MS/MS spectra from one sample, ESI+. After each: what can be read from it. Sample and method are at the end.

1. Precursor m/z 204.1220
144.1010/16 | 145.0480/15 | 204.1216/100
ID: The ion is C9H18NO4+. (p = 0.96). tR 33 s.
Annotated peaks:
  204.1216 = precursor
  145.0480 = C6H9O4+ loss of C3H9N
  144.1010 = C7H14NO2+ loss of C2H4O2

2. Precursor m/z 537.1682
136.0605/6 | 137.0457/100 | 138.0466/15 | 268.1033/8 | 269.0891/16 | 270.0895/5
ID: The ion is C20H25N8O10+. (p = 0.91). tR 41 s.
Candidates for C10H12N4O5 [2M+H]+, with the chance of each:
  Inosine, O=c1nc[nH]c2c1ncn2C1OC(CO)C(O)C1O: 30%
  something else: 70%

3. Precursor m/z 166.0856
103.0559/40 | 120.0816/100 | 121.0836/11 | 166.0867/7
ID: Level 2: Phenylalanine | C9H11NO2 | [M+H]+ | NC(Cc1ccccc1)C(=O)O. tR 44 s.
Annotated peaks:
  166.0867 = precursor
  120.0816 = C8H10N+ loss of CH2O2

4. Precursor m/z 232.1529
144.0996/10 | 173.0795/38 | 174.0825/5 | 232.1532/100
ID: The ion is C11H22NO4+. (p = 0.98). tR 87 s.
Annotated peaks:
  232.1532 = precursor
  173.0795 = C8H13O4+ loss of C3H9N
  144.0996 = C7H14NO2+ loss of C4H8O2

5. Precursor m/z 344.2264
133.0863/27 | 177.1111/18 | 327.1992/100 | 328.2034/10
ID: Best structure, with high confidence: heptaethylene glycol, OCCOCCOCCOCCOCCOCCOCCO (C14H30O8, [M+NH4]+). (p = 0.96). tR 191 s.
Candidates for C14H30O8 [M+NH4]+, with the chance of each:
  heptaethylene glycol, OCCOCCOCCOCCOCCOCCOCCO: 96%
  something else: 4%
Annotated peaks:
  327.1992 = C14H31O8+ loss of NH3
  177.1111 = C8H17O4+ from *CCOCCOCCOCCO
  133.0863 = C6H13O3+ from *CCOCCOCCO

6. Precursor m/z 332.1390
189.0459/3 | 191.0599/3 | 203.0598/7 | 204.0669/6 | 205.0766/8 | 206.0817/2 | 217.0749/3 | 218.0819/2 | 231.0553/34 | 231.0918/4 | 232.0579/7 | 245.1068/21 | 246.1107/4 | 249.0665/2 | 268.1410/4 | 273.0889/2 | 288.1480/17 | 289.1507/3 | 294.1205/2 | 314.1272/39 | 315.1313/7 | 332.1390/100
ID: Ion C17H19FN3O3+, likely [M+H]+ of C17H18FN3O3; structure open. (p = 0.98). tR 212 s.
Annotated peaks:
  332.1390 = precursor
  314.1272 = C17H17FN3O2+ loss of H2O
  288.1480 = C16H19FN3O+ loss of CO2
  273.0889 = C16H14FO3+ loss of CH5N3
  268.1410 = C16H18N3O+ loss of CHFO2
  249.0665 = C12H10FN2O3+ loss of C5H9N
  231.0553 = C12H8FN2O2+
  218.0819 = C12H12NO3+
  191.0599 = C10H8FN2O+
  189.0459 = C10H6FN2O+

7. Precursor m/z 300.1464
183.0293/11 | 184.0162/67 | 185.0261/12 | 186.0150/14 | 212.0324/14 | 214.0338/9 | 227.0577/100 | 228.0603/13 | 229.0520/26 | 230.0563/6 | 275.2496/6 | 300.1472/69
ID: Metoclopramide, C14H22ClN3O2, [M+H]+, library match (level 2). SMILES CCN(CC)CCNC(=O)c1cc(Cl)c(N)cc1OC Stereochemistry is not determined. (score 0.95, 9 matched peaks). tR 218 s.
Annotated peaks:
  300.1472 = precursor
  227.0577 = C10H12ClN2O2+ from *CCNC(=O)c1cc(Cl)c(N)cc1OC
  184.0162 = C8H7ClNO2+ from *C(=O)c1cc(Cl)c(N)cc1OC
  183.0293 = C8H8ClN2O+

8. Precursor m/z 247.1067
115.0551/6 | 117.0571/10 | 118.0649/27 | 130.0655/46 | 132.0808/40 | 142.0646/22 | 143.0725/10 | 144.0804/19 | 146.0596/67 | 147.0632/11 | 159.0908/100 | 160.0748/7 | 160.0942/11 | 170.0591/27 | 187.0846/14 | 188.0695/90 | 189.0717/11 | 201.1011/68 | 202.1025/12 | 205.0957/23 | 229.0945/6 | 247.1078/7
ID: C13H14N2O3, seen as [M+H]+. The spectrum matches N-Acetyltryptophan, CC(=O)NC(Cc1c[nH]c2ccccc12)C(=O)O (MSI level 2). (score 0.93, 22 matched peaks). tR 236 s.
Annotated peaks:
  247.1078 = precursor
  229.0945 = C13H13N2O2+ loss of H2O
  205.0957 = C11H13N2O2+ loss of C2H2O
  201.1011 = C12H13N2O+ loss of CH2O2
  188.0695 = C11H10NO2+ from *C(Cc1c[nH]c2ccccc12)C(=O)O
  187.0846 = C11H11N2O+ loss of C2H4O2
  170.0591 = C11H8NO+ loss of C2H7NO2
  160.0748 = C10H10NO+ loss of C3H5NO2
  159.0908 = C10H11N2+ tryptophan immonium
  146.0596 = C9H8NO+
  144.0804 = C10H10N+
  142.0646 = C10H8N+
  132.0808 = C9H10N+ from *Cc1c[nH]c2ccccc12
  130.0655 = C9H8N+ indolylmethyl (quinolinium)
  118.0649 = C8H8N+ from *c1c[nH]c2ccccc12
  115.0551 = C9H7+

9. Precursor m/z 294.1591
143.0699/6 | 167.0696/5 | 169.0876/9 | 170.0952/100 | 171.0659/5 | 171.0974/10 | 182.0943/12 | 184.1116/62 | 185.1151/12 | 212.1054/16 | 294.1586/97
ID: Neutral formula C18H19N3O ([M+H]+); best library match ondansetron, SMILES Cc1nccn1CC1CCc2c(c3ccccc3n2C)C1=O. tR 247 s.
Annotated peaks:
  294.1586 = precursor
  212.1054 = C14H14NO+ from *CC1CCc2c(c3ccccc3n2C)C1=O
  184.1116 = C13H14N+
  182.0943 = C13H12N+
  170.0952 = C12H12N+

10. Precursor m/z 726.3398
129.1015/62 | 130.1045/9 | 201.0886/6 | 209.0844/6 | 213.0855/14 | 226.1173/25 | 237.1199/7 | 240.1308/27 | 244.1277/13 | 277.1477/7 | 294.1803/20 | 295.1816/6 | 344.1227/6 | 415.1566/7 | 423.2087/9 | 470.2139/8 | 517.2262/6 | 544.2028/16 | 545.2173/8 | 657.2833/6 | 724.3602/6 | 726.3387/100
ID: No confident match or formula. tR 249 s.

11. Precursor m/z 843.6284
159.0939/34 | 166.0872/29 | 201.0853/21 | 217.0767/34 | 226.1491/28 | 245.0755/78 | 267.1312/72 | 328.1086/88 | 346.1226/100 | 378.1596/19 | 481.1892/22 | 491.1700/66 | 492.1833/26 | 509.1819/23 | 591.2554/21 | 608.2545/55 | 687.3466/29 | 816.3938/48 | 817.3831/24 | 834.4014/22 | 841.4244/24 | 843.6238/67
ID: No confident match or formula. tR 256 s.

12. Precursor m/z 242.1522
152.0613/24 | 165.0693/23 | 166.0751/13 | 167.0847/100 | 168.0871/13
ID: The ion is C16H20NO+. (p = 1.00). tR 286 s.
Annotated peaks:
  167.0847 = C13H11+ loss of C3H9NO
  165.0693 = C13H9+ loss of C3H11NO

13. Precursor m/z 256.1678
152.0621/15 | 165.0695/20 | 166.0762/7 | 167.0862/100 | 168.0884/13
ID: The ion is C17H22NO+. (p = 1.00). tR 291 s.
Annotated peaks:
  167.0862 = C13H11+ loss of C4H11NO

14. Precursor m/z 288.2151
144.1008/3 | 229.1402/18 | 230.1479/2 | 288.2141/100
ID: The ion is C15H30NO4+. (p = 1.00). tR 298 s.
Annotated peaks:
  288.2141 = precursor
  229.1402 = C12H21O4+ loss of C3H9N
  144.1008 = C7H14NO2+

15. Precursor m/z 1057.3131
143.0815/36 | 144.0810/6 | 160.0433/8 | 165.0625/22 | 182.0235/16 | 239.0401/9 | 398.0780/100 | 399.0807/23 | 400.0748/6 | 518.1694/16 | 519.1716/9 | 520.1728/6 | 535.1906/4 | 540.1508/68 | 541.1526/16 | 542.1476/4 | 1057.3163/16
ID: The ion is C46H54N10NaO14S2+. Likely class: Carboxylic acids and derivatives. (p = 0.95). tR 298 s.
Annotated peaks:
  1057.3163 = precursor
  144.0810 = C10H10N+

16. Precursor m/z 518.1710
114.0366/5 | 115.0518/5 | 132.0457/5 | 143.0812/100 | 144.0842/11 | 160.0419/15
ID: C23H27N5O7S, seen as [M+H]+. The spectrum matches piperacillin, CCN1CCN(C(=O)NC(C(=O)NC2C(=O)N3C2SC(C)(C)C3C(=O)O)c2ccccc2)C(=O)C1=O (MSI level 2). Isomers are not excluded. Possibly an in-source product of scan 15. tR 299 s.
Annotated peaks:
  160.0419 = C6H10NO2S+
  143.0812 = C6H11N2O2+ from *N1CCN(CC)C(=O)C1=O
  114.0366 = C5H8NS+

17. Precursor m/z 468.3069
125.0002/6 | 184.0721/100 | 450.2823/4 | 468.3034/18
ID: The ion is C22H47NO7P+. Likely class: Glycerophospholipids. (p = 0.92). tR 413 s.

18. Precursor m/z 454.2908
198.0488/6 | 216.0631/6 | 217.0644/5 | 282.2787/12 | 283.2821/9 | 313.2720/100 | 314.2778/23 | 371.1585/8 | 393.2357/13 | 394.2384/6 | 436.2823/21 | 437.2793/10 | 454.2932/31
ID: [M+H]+ of LPE 16:0, C21H44NO7P (rule-based lipid annotation). The spectrum gives chain length, not branching or attachment site. tR 460 s.
Annotated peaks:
  454.2932 = precursor
  436.2823 = C21H43NO6P+ loss of H2O
  393.2357 = C19H38O6P+ loss of C2H7NO
  313.2720 = C19H37O3+
  282.2787 = C18H36NO+

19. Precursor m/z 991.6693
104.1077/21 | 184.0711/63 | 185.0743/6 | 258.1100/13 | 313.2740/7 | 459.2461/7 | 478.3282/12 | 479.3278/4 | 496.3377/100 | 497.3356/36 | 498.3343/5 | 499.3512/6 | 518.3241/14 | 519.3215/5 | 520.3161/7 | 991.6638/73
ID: The ion is C48H101N2O14P2+. (p = 0.98). tR 463 s.
Annotated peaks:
  991.6638 = precursor
  104.1077 = C5H14NO+

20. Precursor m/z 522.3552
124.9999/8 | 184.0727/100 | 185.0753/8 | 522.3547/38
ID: The ion is C26H53NO7P+. (p = 1.00). tR 469 s.

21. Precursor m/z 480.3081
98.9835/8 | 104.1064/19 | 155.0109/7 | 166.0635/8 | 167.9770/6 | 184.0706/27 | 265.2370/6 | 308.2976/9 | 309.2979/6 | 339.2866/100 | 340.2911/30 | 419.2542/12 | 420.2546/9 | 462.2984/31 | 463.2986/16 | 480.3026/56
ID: The ion is C23H47NO7P+. (p = 1.00). tR 473 s.
Annotated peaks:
  480.3026 = precursor
  462.2984 = C23H45NO6P+ loss of H2O
  420.2546 = C20H39NO6P+ loss of C3H8O
  419.2542 = C21H40O6P+ loss of C2H7NO
  339.2866 = C21H39O3+
  104.1064 = C5H14NO+
  98.9835 = H4O4P+

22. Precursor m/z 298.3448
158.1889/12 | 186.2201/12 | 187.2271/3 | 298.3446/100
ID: The ion is C20H44N+. (p = 1.00). tR 494 s.
Annotated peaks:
  298.3446 = precursor
  186.2201 = C12H28N+
  158.1889 = C10H24N+

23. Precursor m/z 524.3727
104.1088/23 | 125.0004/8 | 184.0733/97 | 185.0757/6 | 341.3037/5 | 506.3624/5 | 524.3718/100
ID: Lipid LPC 18:0 (C26H54NO7P, [M+H]+), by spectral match. The spectrum gives chain length, not branching or attachment site. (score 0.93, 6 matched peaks). tR 511 s.
Annotated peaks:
  524.3718 = precursor
  506.3624 = C26H53NO6P+ loss of H2O
  341.3037 = C21H41O3+

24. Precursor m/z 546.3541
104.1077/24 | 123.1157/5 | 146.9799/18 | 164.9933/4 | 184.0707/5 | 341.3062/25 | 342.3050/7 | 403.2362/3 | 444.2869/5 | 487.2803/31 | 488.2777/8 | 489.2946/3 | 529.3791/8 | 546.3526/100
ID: Level 3: C26H54NO7P | [M+Na]+ | LPC 18:0 or isomer. The spectrum gives chain length, not branching or attachment site. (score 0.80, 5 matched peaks). tR 511 s.
Annotated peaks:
  546.3526 = precursor
  487.2803 = C23H45NaO7P+ loss of C3H9N
  341.3062 = C21H41O3+
  104.1077 = C5H14NO+

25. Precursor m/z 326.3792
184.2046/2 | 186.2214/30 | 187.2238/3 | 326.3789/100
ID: [M]+ of C22H48N: Didecyl-dimethylammonium, CCCCCCCCCC[N+](C)(C)CCCCCCCCCC, or an isomer much like it. (p = 0.96). tR 539 s.
Candidates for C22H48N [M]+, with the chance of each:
  Didecyl-dimethylammonium, CCCCCCCCCC[N+](C)(C)CCCCCCCCCC: 96%
  something else: 4%
Annotated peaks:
  326.3789 = precursor
  186.2214 = C12H28N+
  184.2046 = C12H26N+

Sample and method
Sample origin: Homo sapiens
Instrument: maXis
Preparation in this study: Tissue sections extracted with ethyl acetate:methanol:water 2:2:1 (1 ml/g), dried, analysed by LC-MS/MS on a maXis high-resolution QTOF.
Sample metadata: material: lung tissue; clinical group: cystic fibrosis; extract: ethyl acetate:methanol:water 2:2:1
Project: Cystic Fibrosis Human lung tissue
